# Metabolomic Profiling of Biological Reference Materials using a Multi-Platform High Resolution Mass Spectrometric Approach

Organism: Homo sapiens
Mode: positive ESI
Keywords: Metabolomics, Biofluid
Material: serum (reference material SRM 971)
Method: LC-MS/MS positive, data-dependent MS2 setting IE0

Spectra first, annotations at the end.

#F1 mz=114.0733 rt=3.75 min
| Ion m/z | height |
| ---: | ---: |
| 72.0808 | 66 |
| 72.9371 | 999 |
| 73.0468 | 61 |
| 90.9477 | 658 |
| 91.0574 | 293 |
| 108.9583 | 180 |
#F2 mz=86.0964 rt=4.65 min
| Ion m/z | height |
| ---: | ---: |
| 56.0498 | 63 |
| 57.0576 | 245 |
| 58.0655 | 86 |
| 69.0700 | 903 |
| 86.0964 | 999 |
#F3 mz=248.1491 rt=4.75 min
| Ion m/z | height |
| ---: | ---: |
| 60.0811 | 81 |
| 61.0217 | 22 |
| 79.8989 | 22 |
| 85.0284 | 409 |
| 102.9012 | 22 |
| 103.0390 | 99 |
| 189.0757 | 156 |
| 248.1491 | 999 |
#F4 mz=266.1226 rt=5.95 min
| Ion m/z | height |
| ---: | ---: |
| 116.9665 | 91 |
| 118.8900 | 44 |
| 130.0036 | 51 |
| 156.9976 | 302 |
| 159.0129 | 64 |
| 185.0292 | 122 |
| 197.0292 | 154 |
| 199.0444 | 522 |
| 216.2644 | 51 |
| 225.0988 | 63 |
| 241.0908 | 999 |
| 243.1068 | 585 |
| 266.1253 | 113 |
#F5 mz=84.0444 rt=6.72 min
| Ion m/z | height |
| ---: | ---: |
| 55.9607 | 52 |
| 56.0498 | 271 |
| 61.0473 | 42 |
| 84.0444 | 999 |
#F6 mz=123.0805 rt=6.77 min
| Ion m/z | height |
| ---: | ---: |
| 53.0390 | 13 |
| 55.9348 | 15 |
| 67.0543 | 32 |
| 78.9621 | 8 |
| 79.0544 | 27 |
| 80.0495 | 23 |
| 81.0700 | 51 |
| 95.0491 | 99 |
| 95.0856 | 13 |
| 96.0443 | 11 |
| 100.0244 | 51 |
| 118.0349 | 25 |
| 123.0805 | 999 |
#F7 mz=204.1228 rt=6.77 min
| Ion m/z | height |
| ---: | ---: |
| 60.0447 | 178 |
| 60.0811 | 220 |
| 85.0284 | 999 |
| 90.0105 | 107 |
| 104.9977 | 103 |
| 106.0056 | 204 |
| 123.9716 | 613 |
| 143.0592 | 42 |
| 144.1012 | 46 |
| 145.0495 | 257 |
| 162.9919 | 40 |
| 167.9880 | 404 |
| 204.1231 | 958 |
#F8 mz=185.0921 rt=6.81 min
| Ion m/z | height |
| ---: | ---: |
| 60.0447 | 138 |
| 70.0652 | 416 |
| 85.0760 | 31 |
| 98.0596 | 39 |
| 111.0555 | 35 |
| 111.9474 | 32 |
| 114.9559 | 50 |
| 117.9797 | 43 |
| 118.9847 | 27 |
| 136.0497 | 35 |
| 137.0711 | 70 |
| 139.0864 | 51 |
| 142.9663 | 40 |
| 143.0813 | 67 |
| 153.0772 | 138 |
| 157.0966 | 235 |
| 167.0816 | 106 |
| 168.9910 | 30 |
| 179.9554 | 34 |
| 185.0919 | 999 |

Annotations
F1 (114.0733): No confident match or formula.
F2 (86.0964): C5H12N+; most likely C5H11N as [M+H]+. No structure assigned. Estimated probability 0.82.
Peaks:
m/z 56.0498 C3H6N+ (C2H6 lost)
m/z 58.0655 C3H8N+ (C2H4 lost)
m/z 69.0700 C5H9+ (NH3 lost)
m/z 86.0964 precursor
F3 (248.1491): Fragments are those of a acylcarnitine. Mass fits CAR 4:0;O, C11H21NO5, as [M+H]+.
Peaks:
m/z 60.0811 C3H10N+ (C8H12O5 lost)
m/z 85.0284 C4H5O2+ (C7H17NO3 lost)
m/z 103.0390 C4H7O3+ (C7H15NO2 lost)
m/z 189.0757 C8H13O5+ (C3H9N lost)
m/z 248.1491 precursor
F4 (266.1226): Unknown.
F5 (84.0444): C4H6NO+; most likely C4H5NO as [M+H]+. No structure assigned.
Chance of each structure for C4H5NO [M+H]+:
3-methylideneazetidin-2-one, C=C1CNC1=O, p=0.06
allyl isocyanate, C=CCN=C=O, p=0.05
3-ethenylaziridin-2-one, C=CC1NC1=O, p=0.03
other, p=0.86
Peaks:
m/z 56.0498 C3H6N+ (CO lost)
m/z 84.0444 precursor
F6 (123.0805): C8H11O+; most likely C8H10O as [M+H]+. No structure assigned.
Chance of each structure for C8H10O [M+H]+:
4-Ethylphenol, CCc1ccc(O)cc1, p=0.33
2-Ethylphenol, CCc1ccccc1O, p=0.05
3-Ethylphenol, CCc1cccc(O)c1, p=0.05
other, p=0.57
Peaks:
m/z 53.0390 C4H5+ (C4H6O lost)
m/z 67.0543 C5H7+ (C3H4O lost)
m/z 79.0544 C6H7+ (C2H4O lost)
m/z 81.0700 C6H9+ (C2H2O lost)
m/z 95.0491 C6H7O+ (C2H4 lost)
m/z 95.0856 C7H11+ (CO lost)
m/z 123.0805 precursor
F7 (204.1228): Ion formula C9H18NO4+; adduct and structure open.
Peaks:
m/z 60.0447 C2H6NO+ (C7H12O3 lost)
m/z 60.0811 C3H10N+ (C6H8O4 lost)
m/z 85.0284 C4H5O2+ (C5H13NO2 lost)
m/z 144.1012 C7H14NO2+ (C2H4O2 lost)
m/z 145.0495 C6H9O4+ (C3H9N lost)
m/z 204.1231 precursor
F8 (185.0921): Ion formula C8H13N2O3+; adduct and structure open.
Peaks:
m/z 60.0447 C2H6NO+ (C6H7NO2 lost)
m/z 70.0652 C4H8N+ (C4H5NO3 lost)
m/z 85.0760 C4H9N2+ (C4H4O3 lost)
m/z 98.0596 C5H8NO+ (C3H5NO2 lost)
m/z 111.0555 C5H7N2O+ (C3H6O2 lost)
m/z 137.0711 C7H9N2O+ (CH4O2 lost)
m/z 139.0864 C7H11N2O+ (CH2O2 lost)
m/z 143.0813 C6H11N2O2+ (C2H2O lost)
m/z 157.0966 C7H13N2O2+ (CO lost)
m/z 167.0816 C8H11N2O2+ (H2O lost)
m/z 185.0919 precursor
